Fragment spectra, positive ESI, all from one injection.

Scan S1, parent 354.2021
peak 55.054 / 7 (C4H7+), peak 70.065 / 10 (C4H8N+), peak 83.060 / 5 (C4H7N2+), peak 83.085 / 5 (C6H11+), peak 84.081 / 12 (C5H10N+), peak 86.096 / 5 (C5H12N+), peak 95.049 / 5 (C6H7O+), peak 95.060 / 5 (C5H7N2+), peak 97.101 / 4 (C7H13+), peak 110.071 / 18 (C5H8N3+), peak 272.177 / 6, peak 290.186 / 7 (C16H24N3O2+ loss of CH2O2 + H2O), peak 308.196 / 55 (C16H26N3O3+ loss of CH2O2), peak 354.201 / 100 (C17H28N3O5+ precursor)
-> C17H28N3O5+; most likely C17H27N3O5 as [M+H]+. No structure assigned. Retention 220 s.
Ranked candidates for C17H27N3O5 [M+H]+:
- 0.18 O=C(O)CCCCCCCCCC(=O)NC(Cc1cnc[nH]1)C(=O)O (in silico)
- 0.10 CCCCCC1OC(O)CC1n1cnc(CC(NC(C)=O)C(=O)O)c1
- 0.72 something else

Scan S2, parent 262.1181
peak 56.050 / 6 (C3H6N+), peak 58.065 / 5 (C3H8N+), peak 70.065 / 9 (C4H8N+), peak 71.060 / 9 (C3H7N2+), peak 85.076 / 6 (C4H9N2+), peak 86.096 / 8 (C5H12N+), peak 113.071 / 35 (C5H9N2O+), peak 150.055 / 14 (C8H8NO2+), peak 164.070 / 5 (C9H10NO2+ loss of C4H6N2O), peak 176.070 / 6 (C10H10NO2+ loss of C3H6N2O), peak 216.047 / 5, peak 233.091 / 5 (C12H13N2O3+ loss of CH3N), peak 234.123 / 100 (C12H16N3O2+ loss of CO), peak 262.118 / 14 (C13H16N3O3+ precursor)
-> C13H16N3O3+; most likely C13H15N3O3 as [M+H]+. No structure assigned. Likely class: Azolidines. Retention 221 s.

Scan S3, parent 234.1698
peak 62.060 / 20 (C2H8NO+), peak 67.054 / 14 (C5H7+), peak 72.044 / 25 (C3H6NO+), peak 88.039 / 14 (C3H6NO2+), peak 95.085 / 21 (C7H11+), peak 104.070 / 100 (C4H10NO2+), peak 112.112 / 8 (C7H14N+), peak 132.066 / 19 (C5H10NO3+), peak 156.138 / 80 (C9H18NO+ loss of C2H6O3), peak 174.149 / 62 (C9H20NO2+ loss of C2H4O2), peak 202.107 / 12, peak 216.123 / 11, peak 216.158 / 21 (C11H22NO3+ loss of H2O), peak 234.169 / 76 (C11H24NO4+ precursor)
-> Composition C11H24NO4+; not identified further. Retention 225 s.

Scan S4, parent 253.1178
peak 55.054 / 12 (C4H7+), peak 79.054 / 11 (C6H7+), peak 81.070 / 13 (C6H9+), peak 105.070 / 12 (C8H9+), peak 108.044 / 39 (C6H6NO+), peak 135.055 / 13 (C7H7N2O+), peak 164.107 / 49 (C10H14NO+ loss of C2H3NO3), peak 207.091 / 19, peak 208.097 / 100 (C11H14NO3+ loss of CH3NO), peak 210.113 / 40 (C11H16NO3+ loss of HNCO), peak 235.107 / 14 (C12H15N2O3+ loss of H2O), peak 235.132 / 12, peak 236.091 / 52 (C12H14NO4+ loss of NH3), peak 253.118 / 36 (C12H17N2O4+ precursor)
-> Composition C12H17N2O4+; not identified further. Retention 229 s.

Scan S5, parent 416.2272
peak 70.065 / 21, peak 84.081 / 18, peak 86.096 / 24, peak 93.070 / 12 (C7H9+), peak 95.085 / 13 (C7H11+), peak 109.101 / 17 (C8H13+), peak 119.085 / 18 (C9H11+), peak 271.169 / 24 (C18H23O2+), peak 289.178 / 24 (C18H25O3+), peak 317.179 / 36, peak 318.155 / 19 (C14H24NO7+ loss of C6H10O), peak 345.169 / 28 (C20H25O5+ loss of H9NO3), peak 363.178 / 31 (C20H27O6+ loss of 2 H2O + NH3), peak 381.190 / 100 (C20H29O7+ loss of H2O + NH3)
-> Composition C20H34NO8+; not identified further. Retention 241 s.

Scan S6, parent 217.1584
peak 81.070 / 10 (C6H9+), peak 86.096 / 9, peak 93.070 / 8 (C7H9+), peak 105.070 / 21 (C8H9+), peak 119.085 / 100 (C9H11+ loss of C6H10O), peak 131.085 / 14 (C10H11+ loss of C5H10O), peak 133.101 / 72 (C10H13+ loss of C5H8O), peak 143.085 / 10 (C11H11+ loss of C4H10O), peak 145.101 / 26 (C11H13+ loss of C4H8O), peak 157.101 / 14 (C12H13+ loss of C3H8O), peak 158.109 / 9, peak 173.132 / 82 (C13H17+ loss of C2H4O), peak 199.148 / 23 (C15H19+ loss of H2O), peak 217.158 / 86 (C15H21O+ precursor)
-> Composition C15H21O+; not identified further. Retention 243 s.

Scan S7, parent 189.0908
peak 67.054 / 10 (C5H7+), peak 79.054 / 7 (C6H7+), peak 105.070 / 24 (C8H9+ loss of C4H4O2), peak 117.070 / 21 (C9H9+ loss of C3H4O2), peak 119.085 / 17 (C9H11+ loss of C3H2O2), peak 128.062 / 10 (C10H8+•), peak 133.065 / 12 (C9H9O+ loss of C3H4O), peak 133.101 / 24 (C10H13+ loss of C2O2), peak 143.085 / 22 (C11H11+ loss of CH2O2), peak 145.100 / 7 (C11H13+ loss of CO2), peak 147.080 / 10 (C10H11O+ loss of C2H2O), peak 161.096 / 100 (C11H13O+ loss of CO), peak 171.080 / 5 (C12H11O+ loss of H2O), peak 189.091 / 58 (C12H13O2+ precursor)
-> Composition C12H13O2+; not identified further. Retention 248 s.

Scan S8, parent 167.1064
peak 67.054 / 9 (C5H7+), peak 79.054 / 57 (C6H7+ loss of C4H8O2), peak 81.070 / 24 (C6H9+ loss of C4H6O2), peak 84.959 / 13, peak 93.070 / 37 (C7H9+ loss of C3H6O2), peak 105.070 / 30 (C8H9+ loss of C2H6O2), peak 107.085 / 100 (C8H11+ loss of C2H4O2), peak 109.065 / 57 (C7H9O+ loss of C3H6O), peak 121.064 / 7 (C8H9O+ loss of C2H6O), peak 121.084 / 10, peak 121.101 / 32 (C9H13+ loss of CH2O2), peak 131.085 / 45 (C10H11+ loss of 2 H2O), peak 149.096 / 73 (C10H13O+ loss of H2O), peak 167.106 / 39 (C10H15O2+ precursor)
-> Composition C10H15O2+; not identified further. Retention 252 s.

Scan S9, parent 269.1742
peak 67.054 / 33 (C5H7+), peak 81.070 / 56 (C6H9+), peak 93.070 / 42 (C7H9+), peak 95.085 / 60 (C7H11+), peak 107.085 / 54 (C8H11+), peak 109.101 / 36 (C8H13+), peak 121.101 / 35 (C9H13+), peak 135.080 / 84 (C9H11O+), peak 179.106 / 100 (C11H15O2+ loss of C4H10O2), peak 191.143 / 38 (C13H19O+ loss of C2H6O3), peak 215.143 / 39 (C15H19O+ loss of 3 H2O), peak 233.153 / 100 (C15H21O2+ loss of 2 H2O), peak 251.163 / 58 (C15H23O3+ loss of H2O), peak 269.174 / 54 (C15H25O4+ precursor)
-> C15H25O4+; most likely C15H24O4 as [M+H]+. No structure assigned. Retention 261 s.
Ranked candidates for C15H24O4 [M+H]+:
- 0.10 Deoxydihydro-artemisinin, CC1CCC2C(C)C(O)OC3OC4(C)CCC1C32O4
- 0.03 CC1CCC2C(C)COC3OC4(C)CCC1C32OO4
- 0.87 something else

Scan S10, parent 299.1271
peak 79.054 / 11, peak 81.070 / 9, peak 105.070 / 18, peak 107.049 / 98 (C7H7O+), peak 133.065 / 51 (C9H9O+), peak 145.065 / 28 (C10H9O+), peak 159.080 / 10 (C11H11O+), peak 161.059 / 37 (C10H9O2+), peak 179.070 / 15 (C10H11O3+), peak 187.075 / 28 (C12H11O2+), peak 205.085 / 14 (C12H13O3+ loss of C6H6O), peak 263.106 / 50 (C18H15O2+ loss of 2 H2O), peak 266.056 / 9, peak 281.117 / 100 (C18H17O3+ loss of H2O)
-> Level 3: C18H18O4 | [M+H]+ | Enterolactone or isomer | O=C1OCC(Cc2cccc(O)c2)C1Cc1cccc(O)c1. Retention 267 s.

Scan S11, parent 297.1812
peak 57.070 / 5 (C4H9+), peak 67.054 / 6 (C5H7+), peak 70.065 / 100 (C4H8N+), peak 81.070 / 5 (C6H9+), peak 84.081 / 21 (C5H10N+), peak 85.065 / 9 (C5H9O+), peak 95.085 / 4 (C7H11+), peak 105.070 / 4 (C8H9+), peak 126.055 / 10 (C6H8NO2+), peak 154.122 / 28 (C9H16NO+), peak 182.117 / 34 (C10H16NO2+), peak 279.159 / 6
-> Best ion formula, uncertain: C15H25N2O4+. Retention 273 s.

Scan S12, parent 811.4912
peak 70.065 / 42 (C4H8N+), peak 72.081 / 36 (C4H10N+), peak 86.096 / 100 (C5H12N+), peak 143.118 / 15 (C7H15N2O+), peak 157.133 / 37 (C8H17N2O+), peak 185.128 / 23 (C9H17N2O2+), peak 242.149 / 24 (C11H20N3O3+), peak 245.113 / 14 (C10H17N2O5+), peak 270.180 / 8 (C13H24N3O3+), peak 355.234 / 9, peak 358.197 / 11, peak 454.302 / 40, peak 539.390 / 13, peak 567.388 / 32
-> C38H67N8O11+; most likely C38H66N8O11 as [M+H]+. No structure assigned. Retention 277 s.

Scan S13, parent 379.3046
peak 67.054 / 29 (C5H7+), peak 69.070 / 30 (C5H9+), peak 81.070 / 100 (C6H9+), peak 85.065 / 51 (C5H9O+), peak 93.070 / 33 (C7H9+), peak 95.085 / 69 (C7H11+), peak 107.085 / 32 (C8H11+), peak 109.101 / 39 (C8H13+), peak 111.080 / 59 (C7H11O+), peak 121.101 / 27 (C9H13+), peak 123.117 / 52 (C9H15+), peak 137.132 / 20 (C10H17+), peak 149.132 / 25 (C11H17+), peak 307.262 / 42 (C20H35O2+ loss of H8O4)
-> C20H43O6+; most likely C20H42O6 as [M+H]+. No structure assigned. Retention 280 s.

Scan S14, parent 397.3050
peak 67.054 / 39 (C5H7+), peak 70.065 / 18 (C4H8N+), peak 72.081 / 77 (C4H10N+), peak 79.054 / 18 (C6H7+), peak 81.070 / 54 (C6H9+), peak 93.069 / 17 (C7H9+), peak 105.069 / 18 (C8H9+), peak 114.091 / 22 (C6H12NO+), peak 151.075 / 19 (C9H11O2+), peak 163.075 / 18 (C10H11O2+), peak 344.257 / 23 (C22H34NO2+ loss of 2 H2O + NH3), peak 361.284 / 46 (C22H37N2O2+ loss of 2 H2O), peak 379.295 / 86 (C22H39N2O3+ loss of H2O), peak 397.305 / 100 (C22H41N2O4+ precursor)
-> Composition C22H41N2O4+; not identified further. Possibly formed in the source. Retention 284 s.

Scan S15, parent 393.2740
peak 67.054 / 30 (C5H7+), peak 70.065 / 100 (C4H8N+), peak 79.054 / 35 (C6H7+), peak 81.070 / 34 (C6H9+), peak 87.092 / 34 (C4H11N2+), peak 88.075 / 17 (C4H10NO+), peak 91.064 / 17, peak 93.070 / 31 (C7H9+), peak 95.085 / 19 (C7H11+), peak 107.086 / 30 (C8H11+), peak 121.101 / 21 (C9H13+), peak 357.252 / 44 (C22H33N2O2+ loss of 2 H2O), peak 375.263 / 83 (C22H35N2O3+ loss of H2O), peak 393.276 / 80 (C22H37N2O4+ precursor)
-> Composition C22H37N2O4+; not identified further. Retention 309 s.

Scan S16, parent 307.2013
peak 55.054 / 11 (C4H7+), peak 83.085 / 14 (C6H11+), peak 105.070 / 4 (C8H9+), peak 122.096 / 84 (C8H12N+), peak 126.091 / 9 (C7H12NO+), peak 164.107 / 14 (C10H14NO+), peak 182.117 / 100 (C10H16NO2+), peak 247.180 / 18 (C15H23N2O+ loss of C2H4O2), peak 307.201 / 21 (C17H27N2O3+ precursor)
-> Best ion formula, uncertain: C17H27N2O3+. Retention 312 s.

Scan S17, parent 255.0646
peak 81.070 / 3, peak 93.070 / 3, peak 95.085 / 5, peak 107.085 / 3, peak 121.101 / 3, peak 129.070 / 3, peak 137.023 / 11 (C7H5O3+), peak 153.069 / 4 (C12H9+), peak 181.064 / 4 (C13H9O+ loss of C2H2O3), peak 199.075 / 12 (C13H11O2+ loss of C2O2), peak 227.070 / 7 (C14H11O3+ loss of CO), peak 237.054 / 3 (C15H9O3+ loss of H2O), peak 237.148 / 3, peak 255.064 / 100 (C15H11O4+ precursor)
-> Level 4: C15H11O4+. Retention 318 s.

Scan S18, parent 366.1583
peak 69.070 / 9 (C5H9+), peak 73.028 / 5 (C3H5O2+), peak 117.054 / 6 (C5H9O3+), peak 134.046 / 9 (C5H4N5+), peak 182.049 / 100 (C6H8N5S+), peak 194.049 / 22 (C7H8N5S+), peak 250.111 / 94 (C11H16N5S+), peak 366.159 / 28 (C16H24N5O3S+ precursor)
-> C16H24N5O3S+; most likely C16H23N5O3S as [M+H]+. No structure assigned. Retention 330 s.
Ranked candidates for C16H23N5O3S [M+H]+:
- 0.19 CSc1nc(NCC=C(C)C)c2ncn(C3CC(O)C(CO)O3)c2n1 (in silico)
- 0.81 something else

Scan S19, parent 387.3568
peak 55.054 / 6 (C4H7+), peak 67.054 / 5 (C5H7+), peak 69.070 / 4 (C5H9+), peak 72.081 / 42 (C4H10N+), peak 79.054 / 5 (C6H7+), peak 81.070 / 8 (C6H9+), peak 95.085 / 9 (C7H11+), peak 105.070 / 100 (C8H9+), peak 109.101 / 4 (C8H13+), peak 352.320 / 28 (C22H42NO2+ loss of H2O + NH3), peak 369.347 / 28 (C22H45N2O2+ loss of H2O), peak 387.357 / 43 (C22H47N2O3+ precursor)
-> C22H47N2O3+; most likely C22H46N2O3 as [M+H]+. No structure assigned. Retention 355 s.

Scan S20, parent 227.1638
peak 55.054 / 21 (C4H7+), peak 67.054 / 80 (C5H7+), peak 69.070 / 22 (C5H9+), peak 71.049 / 21 (C4H7O+), peak 79.054 / 40 (C6H7+), peak 81.070 / 100 (C6H9+), peak 83.085 / 22 (C6H11+), peak 93.070 / 58 (C7H9+), peak 95.085 / 34 (C7H11+), peak 107.085 / 35 (C8H11+), peak 135.117 / 27 (C10H15+ loss of C3H8O3), peak 149.132 / 46 (C11H17+ loss of C2H6O3), peak 159.117 / 25, peak 195.138 / 22
-> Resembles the [M+H]+ spectrum of Jasmonic acid (CCC=CCC1C(=O)CCC1CC(=O)O, m/z 211.1329); the precursor differs by +CH4. So [M+H]+ of C13H22O3. The formula is firmer than the structure. Retention 363 s.

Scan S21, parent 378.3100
peak 68.049 / 3 (C4H6N+), peak 83.060 / 5 (C4H7N2+), peak 95.060 / 42 (C5H7N2+), peak 107.060 / 3 (C6H7N2+), peak 109.076 / 3 (C6H9N2+), peak 119.060 / 3 (C7H7N2+), peak 121.076 / 3 (C7H9N2+), peak 122.071 / 5 (C6H8N3+), peak 122.084 / 6 (C7H10N2+•), peak 303.279 / 3 (C20H35N2+ loss of C2H5NO2), peak 305.294 / 41 (C20H37N2+ loss of C2H3NO2), peak 332.305 / 37 (C21H38N3+ loss of CH2O2), peak 334.319 / 6, peak 378.310 / 100 (C22H40N3O2+ precursor)
-> Level 4: C22H39N3O2 | [M+H]+. Retention 366 s.

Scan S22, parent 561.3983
peak 67.054 / 23 (C5H7+), peak 79.054 / 12 (C6H7+), peak 81.070 / 45 (C6H9+), peak 95.085 / 24 (C7H11+), peak 105.070 / 15 (C8H9+), peak 119.085 / 15 (C9H11+), peak 121.101 / 13 (C9H13+), peak 147.116 / 40 (C11H15+), peak 157.101 / 13 (C12H13+), peak 165.127 / 19 (C11H17O+), peak 175.111 / 12 (C12H15O+), peak 229.143 / 100 (C12H21O4+), peak 279.232 / 35 (C18H31O2+), peak 297.242 / 16 (C18H33O3+)
-> C30H57O9+; most likely C30H56O9 as [M+H]+. No structure assigned. Retention 366 s.

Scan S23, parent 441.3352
peak 81.070 / 43 (C6H9+), peak 93.070 / 43 (C7H9+), peak 95.085 / 59 (C7H11+), peak 105.070 / 41 (C8H9+), peak 107.085 / 62 (C8H11+), peak 109.101 / 32 (C8H13+), peak 119.085 / 59 (C9H11+), peak 121.101 / 46 (C9H13+), peak 133.101 / 37 (C10H13+), peak 145.101 / 39 (C11H13+), peak 147.116 / 31 (C11H15+), peak 149.096 / 100 (C10H13O+), peak 159.116 / 38 (C12H15+), peak 423.325 / 34 (C29H43O2+ loss of H2O)
-> Composition C29H45O3+; not identified further. Retention 393 s.

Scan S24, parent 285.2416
peak 55.054 / 4 (C4H7+), peak 57.034 / 10 (C3H5O+), peak 57.070 / 36 (C4H9+), peak 67.054 / 8 (C5H7+), peak 69.070 / 9 (C5H9+), peak 71.085 / 20 (C5H11+), peak 81.070 / 10 (C6H9+), peak 83.085 / 6 (C6H11+), peak 85.101 / 13 (C6H13+), peak 95.085 / 15 (C7H11+), peak 109.101 / 6 (C8H13+), peak 111.116 / 2 (C8H15+), peak 211.206 / 5 (C14H27O+ loss of C3H6O2), peak 285.242 / 100 (C17H33O3+ precursor)
-> Composition C17H33O3+; not identified further. Retention 397 s.

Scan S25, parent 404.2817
peak 88.021 / 6 (C3H6NS+), peak 88.039 / 11 (C3H6NO2+), peak 102.055 / 12 (C4H8NO2+), peak 134.027 / 100 (C4H8NO2S+)
-> Level 4: C21H41NO4S | [M+H]+. Retention 431 s.

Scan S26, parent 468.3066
peak 57.070 / 5 (C4H9+), peak 58.065 / 100 (C3H8N+), peak 76.076 / 5 (C3H10NO+), peak 81.070 / 5 (C6H9+), peak 95.085 / 5 (C7H11+), peak 98.984 / 8 (H4O4P+), peak 104.107 / 7 (C5H14NO+), peak 155.010 / 10 (C3H8O5P+), peak 184.073 / 5 (C5H15NO4P+), peak 313.272 / 29 (C19H37O3+), peak 468.310 / 6 (C22H47NO7P+ precursor)
-> Composition C22H47NO7P+; not identified further. Retention 443 s.

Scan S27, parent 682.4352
peak 57.034 / 33 (C3H5O+), peak 61.028 / 43 (C2H5O2+), peak 67.054 / 20 (C5H7+), peak 75.044 / 24 (C3H7O2+), peak 81.070 / 44 (C6H9+), peak 83.085 / 28 (C6H11+), peak 85.028 / 100 (C4H5O2+), peak 91.039 / 41 (C3H7O3+), peak 95.085 / 43 (C7H11+), peak 97.028 / 38 (C5H5O2+), peak 97.101 / 27 (C7H13+), peak 145.049 / 45 (C6H9O4+), peak 163.060 / 20 (C6H11O5+), peak 249.257 / 30 (C18H33+)
-> C33H64NO13+; most likely C33H60O13 as [M+NH4]+. No structure assigned. Retention 463 s.

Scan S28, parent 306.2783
peak 55.054 / 7 (C4H7+), peak 67.054 / 9 (C5H7+), peak 69.070 / 11 (C5H9+), peak 81.070 / 6 (C6H9+), peak 82.065 / 2 (C5H8N+), peak 83.085 / 2 (C6H11+), peak 89.885 / 2, peak 93.070 / 2 (C7H9+), peak 95.086 / 2 (C7H11+), peak 98.060 / 11 (C5H8NO+), peak 112.076 / 2 (C6H10NO+), peak 115.127 / 2, peak 264.269 / 9 (C18H34N+ loss of C2H2O), peak 306.278 / 100 (C20H36NO+ precursor)
-> Composition C20H36NO+; not identified further. Retention 466 s.
Ranked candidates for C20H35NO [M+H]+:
- 0.40 2-[(8Z,11Z)-heptadeca-8,11-dienyl]-4,5-dihydro-1,3-oxazole, CCCCCC=CCC=CCCCCCCCC1=NCCO1
- 0.60 something else

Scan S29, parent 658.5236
peak 55.054 / 31 (C4H7+), peak 67.054 / 100 (C5H7+), peak 79.054 / 48 (C6H7+), peak 81.070 / 89 (C6H9+), peak 93.070 / 67 (C7H9+), peak 95.085 / 77 (C7H11+), peak 107.085 / 68 (C8H11+), peak 109.101 / 56 (C8H13+), peak 121.101 / 59 (C9H13+), peak 135.117 / 59 (C10H15+), peak 259.205 / 28 (C18H27O+), peak 277.216 / 97 (C18H29O2+), peak 295.225 / 36 (C18H31O3+), peak 327.252 / 69 (C19H35O4+)
-> C37H72NO8+; most likely C37H68O8 as [M+NH4]+. No structure assigned. Retention 475 s.

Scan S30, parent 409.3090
peak 67.054 / 13 (C5H7+), peak 81.070 / 20 (C6H9+), peak 93.070 / 11 (C7H9+), peak 95.085 / 13 (C7H11+), peak 105.070 / 9 (C8H9+), peak 107.085 / 11 (C8H11+), peak 109.101 / 31 (C8H13+), peak 119.085 / 11 (C9H11+), peak 123.080 / 11 (C8H11O+), peak 133.101 / 9 (C10H13+), peak 151.075 / 100 (C9H11O2+), peak 191.106 / 31 (C12H15O2+), peak 203.179 / 17 (C15H23+), peak 409.306 / 24 (C28H41O2+ precursor)
-> Composition C28H41O2+; not identified further. Retention 493 s.

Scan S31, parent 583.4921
peak 55.054 / 68 (C4H7+), peak 67.054 / 55 (C5H7+), peak 69.070 / 100 (C5H9+), peak 81.070 / 88 (C6H9+), peak 83.085 / 59 (C6H11+), peak 95.085 / 78 (C7H11+), peak 97.101 / 61 (C7H13+), peak 109.101 / 42 (C8H13+), peak 121.101 / 41 (C9H13+), peak 135.117 / 38 (C10H15+), peak 217.195 / 53 (C16H25+), peak 235.205 / 68 (C16H27O+), peak 253.216 / 42 (C16H29O2+), peak 285.242 / 58 (C17H33O3+)
-> Ion C35H67O6+; neutral C35H66O6, RDBE 3; structure open. Retention 545 s.

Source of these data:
Sample origin: Mus musculus
Acquired on: Q Exactive
Preparation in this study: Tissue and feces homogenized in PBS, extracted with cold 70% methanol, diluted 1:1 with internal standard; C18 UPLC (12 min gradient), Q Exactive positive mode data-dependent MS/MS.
Run details: material: feces; extract: 70% methanol
Title: BAAT knockout mouse metabolome
Tags: Mouse, bile acid, BAAT
MassIVE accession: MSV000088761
